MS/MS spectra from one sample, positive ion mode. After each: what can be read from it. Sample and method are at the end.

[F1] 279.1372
73.0110	10
76.0219	35
76.0396	23
81.0702	17
83.0858	279 = C6H11+
86.9901	73 = C3H3OS+
88.0218	23
101.0962	12
116.0166	572 = C4H6NOS+
144.0116	313 = C5H6NO2S+
159.0841	80 = C8H15OS+
162.0222	999 = C5H8NO3S+
204.1386	31
219.0576	15
222.1494	44
244.1006	12
262.1109	187 = C11H20NO4S+ (loss of NH3)
279.1360	27 = C11H23N2O4S+ precursor
Assignment: The ion is C11H23N2O4S+. Likely class: Carboxylic acids and derivatives. Estimated probability 0.99. Eluted at 7.6 min.

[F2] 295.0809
73.0287	28
85.0286	27
86.0966	39
103.0391	78 = C4H7O3+
135.0442	118 = C8H7O2+
136.0759	44
143.0491	25
147.0442	56 = C9H7O2+
161.0600	66 = C10H9O2+
163.0393	999 = C9H7O3+
175.0393	66 = C10H7O3+
177.0547	47 = C10H9O3+
189.0549	86 = C11H9O3+
193.0498	438 = C10H9O4+
205.0500	38
213.0554	27
217.0502	52 = C12H9O4+ (loss of C2H6O3)
231.0652	36
235.0606	26
259.0611	28
277.0704	21
295.0810	138 = C14H15O7+ precursor
Assignment: The ion is C14H15O7+. Estimated probability 1.00. Eluted at 7.6 min.

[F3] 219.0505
71.0131	636 = C3H3O2+
73.0288	312 = C3H5O2+
75.0080	122 = C2H3O3+
87.0078	123 = C3H3O3+
89.0235	553 = C3H5O3+
99.0078	447 = C4H3O3+
101.0235	67 = C4H5O3+
103.0391	220 = C4H7O3+
105.0184	96 = C3H5O4+
111.0080	68 = C5H3O3+
115.0392	56 = C5H7O3+
117.0184	999 = C4H5O4+
117.0548	721 = C5H9O3+
127.0392	45 = C6H7O3+ (loss of C2H4O4)
129.0184	845 = C5H5O4+ (loss of C3H6O3)
133.0497	97 = C5H9O4+ (loss of C3H2O3)
134.9967	41
145.0134	828 = C5H5O5+ (loss of C3H6O2)
145.0498	393 = C6H9O4+ (loss of C2H2O3)
157.0498	59 = C7H9O4+ (loss of CH2O3)
173.0451	141 = C7H9O5+ (loss of CH2O2)
191.0549	45 = C7H11O6+ (loss of CO)
Assignment: C8H11O7+; most likely C8H10O7 as [M+H]+. No structure assigned. Estimated probability 0.87. Eluted at 7.6 min.

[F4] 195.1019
79.0544	37
89.0598	18
91.0543	39
95.0493	22
103.0543	121 = C8H7+ (loss of C3H8O3)
105.0700	49 = C8H9+ (loss of C3H6O3)
107.0492	994 = C7H7O+ (loss of C4H8O2)
115.0543	44 = C9H7+ (loss of C2H8O3)
117.0699	24
120.0571	41
125.0597	20
131.0493	84 = C9H7O+ (loss of C2H8O2)
133.0648	22
135.0447	17
135.0805	403 = C9H11O+ (loss of C2H4O2)
145.0761	35
153.0550	37
154.0626	24
163.0756	999 = C10H11O2+ (loss of CH4O)
167.0705	76 = C9H11O3+ (loss of C2H4)
180.0783	24
195.1014	147 = C11H15O3+ precursor
Assignment: The ion is C11H15O3+. Estimated probability 1.00. Eluted at 7.6 min.

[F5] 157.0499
70.0655	135
72.0812	23
73.0287	25
74.9379	30
83.0130	103 = C4H3O2+ (loss of C3H6O2)
83.0493	45 = C5H7O+ (loss of C2H2O3)
85.0286	102 = C4H5O2+ (loss of C3H4O2)
97.0285	51 = C5H5O2+ (loss of C2H4O2)
97.0650	31
101.0236	49 = C4H5O3+ (loss of C3H4O)
111.0078	843 = C5H3O3+ (loss of C2H6O)
111.0441	66 = C6H7O2+ (loss of CH2O2)
112.0758	78
113.0235	23
115.9642	59
116.0709	35
125.0235	56 = C6H5O3+ (loss of CH4O)
129.0184	999 = C5H5O4+ (loss of C2H4)
133.9747	34
139.0393	63 = C7H7O3+ (loss of H2O)
141.1638	23
157.0500	176 = C7H9O4+ precursor
Assignment: Level 4: C7H9O4+. Eluted at 7.6 min.

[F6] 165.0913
79.0545	55 = C6H7+ (loss of C4H6O2)
91.0543	19
95.0492	30
103.0544	39
105.0700	703 = C8H9+ (loss of C2H4O2)
109.0649	21
115.0543	13
119.0492	10
122.0362	11
123.0440	12
124.0521	16
133.0650	999 = C9H9O+ (loss of CH4O)
137.0599	310 = C8H9O2+ (loss of C2H4)
147.0442	19
165.0912	116 = C10H13O2+ precursor
Assignment: The ion is C10H13O2+. Likely class: Phenols. Estimated probability 1.00. Eluted at 7.5 min.

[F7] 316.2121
81.0701	109 = C6H9+
84.0810	73 = C5H10N+
95.0856	18
102.0915	999 = C5H12NO+
115.0391	52 = C5H7O3+
123.1169	216 = C9H15+
128.1071	42 = C7H14NO+
133.0497	12
184.1698	17
316.2118	398 = C16H30NO5+ precursor
Assignment: C16H30NO5+; most likely C16H29NO5 as [M+H]+. No structure assigned. Likely class: Fatty Acyls. Estimated probability 0.91. Eluted at 7.7 min.
Structure candidates for C16H29NO5 [M+H]+, most likely first: COC(=O)CCC(=O)OCCN1C(C)(C)CC(O)CC1(C)C (11%) | CC1(C)CC(OC(=O)CCCC(=O)O)CC(C)(C)N1CCO (in silico) (3%) | COC(=O)CCC(=O)OC1CC(C)(C)N(CCO)C(C)(C)C1 (in silico) (3%) | other (83%)

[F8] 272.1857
70.0655	17 = C4H8N+
72.0449	19 = C3H6NO+
79.0546	20 = C6H7+
81.0701	179 = C6H9+
84.0810	98 = C5H10N+
87.0442	10
93.0700	14 = C7H9+
95.0856	33 = C7H11+
98.0602	14 = C5H8NO+
100.0758	15 = C5H10NO+
115.0391	86 = C5H7O3+
116.0709	11 = C5H10NO2+
123.1169	280 = C9H15+
133.0499	15 = C5H9O4+
140.1435	90 = C9H18N+
182.1547	11
210.1493	79 = C12H20NO2+ (loss of C2H6O2)
211.1332	18 = C12H19O3+ (loss of C2H7NO)
228.1599	161 = C12H22NO3+ (loss of C2H4O)
244.1906	10
254.1752	34 = C14H24NO3+ (loss of H2O)
272.1858	999 = C14H26NO4+ precursor
Assignment: C14H26NO4+; most likely C14H25NO4 as [M+H]+. No structure assigned. Estimated probability 0.78. Eluted at 7.8 min.
Structure candidates for C14H25NO4 [M+H]+, most likely first: CC1(C)CC(OC(=O)CCCC(=O)O)CC(C)(C)N1 (33%) | other (67%)

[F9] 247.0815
71.0131	699 = C3H3O2+
73.0289	39
83.0130	49 = C4H3O2+
85.0284	54 = C4H5O2+
87.0079	44 = C3H3O3+
89.0235	159 = C3H5O3+
99.0078	194 = C4H3O3+
101.0234	53 = C4H5O3+
111.0079	116 = C5H3O3+
115.0390	50 = C5H7O3+
117.0184	949 = C4H5O4+
117.0547	208 = C5H9O3+
127.0027	110 = C5H3O4+
129.0184	999 = C5H5O4+
143.0341	59 = C6H7O4+
145.0133	998 = C5H5O5+
145.0497	430 = C6H9O4+
155.0340	50 = C7H7O4+ (loss of C3H8O3)
157.0499	317 = C7H9O4+ (loss of C3H6O3)
173.0447	893 = C7H9O5+ (loss of C3H6O2)
214.0263	93
232.0372	203
Assignment: C10H15O7+; most likely C10H14O7 as [M+H]+. No structure assigned. Estimated probability 0.95. Eluted at 7.5 min.

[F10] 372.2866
70.0655	97 = C4H8N+
72.0811	492 = C4H10N+
84.0810	232 = C5H10N+
86.0966	114 = C5H12N+
98.0601	127 = C5H8NO+
110.0966	143 = C7H12N+
112.1122	261 = C7H14N+
129.1388	106 = C7H17N2+
146.1655	72 = C7H20N3+
210.1490	78 = C12H20NO2+
238.1442	72
266.1752	360
268.1907	483 = C15H26NO3+
280.1913	79 = C16H26NO3+ (loss of C3H12N2O)
283.2019	110 = C15H27N2O3+ (loss of C4H11NO)
284.1856	263 = C15H26NO4+ (loss of C4H12N2)
285.2171	54 = C15H29N2O3+ (loss of C4H9NO)
311.2326	91 = C17H31N2O3+ (loss of C2H7NO)
337.2492	147 = C19H33N2O3+ (loss of H2O + NH3)
354.2758	999 = C19H36N3O3+ (loss of H2O)
355.2593	110 = C19H35N2O4+ (loss of NH3)
372.2871	345 = C19H38N3O4+ precursor
Assignment: Best ion formula, uncertain: C19H38N3O4+. Estimated probability 0.89. Eluted at 7.7 min.

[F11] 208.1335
84.0810	113 = C5H10N+
85.0843	61
93.0336	9 = C6H5O+
111.0441	8
121.0286	17 = C7H5O2+ (loss of C5H13N)
124.0760	11 = C7H10NO+ (loss of C5H8O)
134.0597	10 = C8H8NO+ (loss of C4H10O)
135.0681	38 = C8H9NO+•
148.0477	8
148.0756	8 = C9H10NO+ (loss of C3H8O)
149.0598	37 = C9H9O2+ (loss of C3H9N)
158.9968	12
162.0914	14 = C10H12NO+ (loss of C2H6O)
164.1073	197 = C10H14NO+ (loss of C2H4O)
176.0425	12
179.0945	20 = C10H13NO2+•
180.1019	8 = C10H14NO2+ (loss of C2H4)
190.0864	11
190.1072	29
190.1239	8
202.9865	20
208.1335	999 = C12H18NO2+ precursor
Assignment: The ion is C12H18NO2+. Estimated probability 0.98. Eluted at 7.6 min.

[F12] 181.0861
79.0545	93 = C6H7+
91.0544	604 = C7H7+ (loss of C3H6O3)
93.0700	576 = C7H9+ (loss of C3H4O3)
95.0492	353 = C6H7O+ (loss of C4H6O2)
103.0543	489 = C8H7+ (loss of C2H6O3)
107.0492	133 = C7H7O+ (loss of C3H6O2)
111.0442	117 = C6H7O2+ (loss of C4H6O)
119.0494	112 = C8H7O+ (loss of C2H6O2)
121.0649	999 = C8H9O+ (loss of C2H4O2)
125.0606	70 = C7H9O2+ (loss of C3H4O)
135.0441	225 = C8H7O2+ (loss of C2H6O)
137.0599	391 = C8H9O2+ (loss of C2H4O)
139.0392	130 = C7H7O3+ (loss of C3H6)
145.0286	122
149.0600	803 = C9H9O2+ (loss of CH4O)
151.0758	67 = C9H11O2+ (loss of CH2O)
153.0551	79 = C8H9O3+ (loss of C2H4)
153.1022	91
163.0393	512
163.1120	92
166.0627	123 = C9H10O3+•
181.0859	290 = C10H13O3+ precursor
Assignment: The ion is C10H13O3+. Estimated probability 1.00. Eluted at 7.7 min.

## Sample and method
Study organism: Solanum lycopersicum
Acquired on: Q Exactive
Extract: methanol-water (1:1)
Method: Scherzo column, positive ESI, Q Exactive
Dataset: Tomato Endophyte Positive Mode
